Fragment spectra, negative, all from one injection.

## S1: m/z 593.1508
strong (>30%): 227.035 [C13H7O4-] 255.030 284.032 [C15H8O6-•] 593.150 [C27H29O15- (precursor)]
medium (5-30%): 93.034 173.045 256.035 285.039 299.056
weak (<5%): 223.061
Interpretation: Neutral formula C27H30O15 ([M-H]-); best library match kaempferol-3-O-rutinoside, SMILES CC1OC(OCC2OC(Oc3c(-c4ccc(O)cc4)oc4cc(O)cc(O)c4c3=O)C(O)C(O)C2O)C(O)C(O)C1O. Could also be Kaempferol-3-O-glucosyl(1-2)rhamnoside (CC1OC(Oc2c(-c3ccc(O)cc3)oc3cc(O)cc(O)c3c2=O)C(OC2OC(CO)C(O)C(O)C2O)C(O)C1O). CE 27.5.

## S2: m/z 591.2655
strong (>30%): 59.014 [C2H3O2-] 71.014 [C3H3O2-] 101.024 [C4H5O3-] 163.061 [C6H11O5-]
medium (5-30%): 73.029 [C3H5O2-] 85.029 [C4H5O2-] 87.009 [C3H3O3-] 89.024 [C3H5O3-] 103.040 [C4H7O3-] 113.024 [C5H5O3-] 115.040 [C5H7O3-] 119.035 [C4H7O4-] 131.035 [C5H7O4-] 143.035 [C6H7O4-] 145.051 [C6H9O4-] 173.045 [C7H9O5-] 191.056 [C7H11O6-] 205.072 [C8H13O6-] 223.045 265.092 [C10H17O8-] 325.114 [C12H21O10-]
weak (<5%): 417.119
Interpretation: Composition C27H43O14-; not identified further. CE 27.5.

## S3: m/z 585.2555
strong (>30%): 59.014 [C2H3O2-] 71.014 [C3H3O2-] 87.009 [C3H3O3-] 89.024 [C3H5O3-] 145.029 [C9H5O2-] 161.025 [C9H5O3-] 162.032 [C9H6O3-•] 165.128 [C11H17O-] 183.139 [C11H19O2-] 227.129 [C12H19O4-] 357.119 [C16H21O9-] 567.245 [C28H39O12-] 585.254 [C28H41O13- (precursor)]
medium (5-30%): 61.988 101.024 [C4H5O3-] 113.024 [C5H5O3-] 147.045 [C9H7O2-] 163.040 [C9H7O3-] 177.055 [C10H9O3-] 179.056 [C6H11O6-] 180.043 [C9H8O4-•] 195.066 [C10H11O4-]
Interpretation: Composition C28H41O13-; not identified further. CE 27.5.

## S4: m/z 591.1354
strong (>30%): 298.012 313.035 [C16H9O7-] 328.059 [C17H12O7-•] 343.082 [C18H15O7-]
medium (5-30%): 59.014 [C2H3O2-] 70.005 71.014 [C3H3O2-] 88.988 [C2HO4-] 149.045 [C5H9O5-] 270.018 284.033 314.038 385.092 504.191
weak (<5%): 85.029 [C4H5O2-] 87.009 [C3H3O3-] 89.025 101.025 242.019 299.015 329.060 344.086
Interpretation: Likely formula C27H28O15 ([M-H]-, ion C27H27O15-). CE 27.5.

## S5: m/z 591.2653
strong (>30%): 59.014 [C2H3O2-] 149.045 [C5H9O5-]
medium (5-30%): 71.014 [C3H3O2-] 73.029 [C3H5O2-] 89.024 [C3H5O3-] 131.035 [C5H7O4-]
weak (<5%): 87.009 [C3H3O3-] 101.024 [C4H5O3-] 591.265 [C27H43O14- (precursor)]
Interpretation: Best ion formula, uncertain: C27H43O14-. CE 27.5.
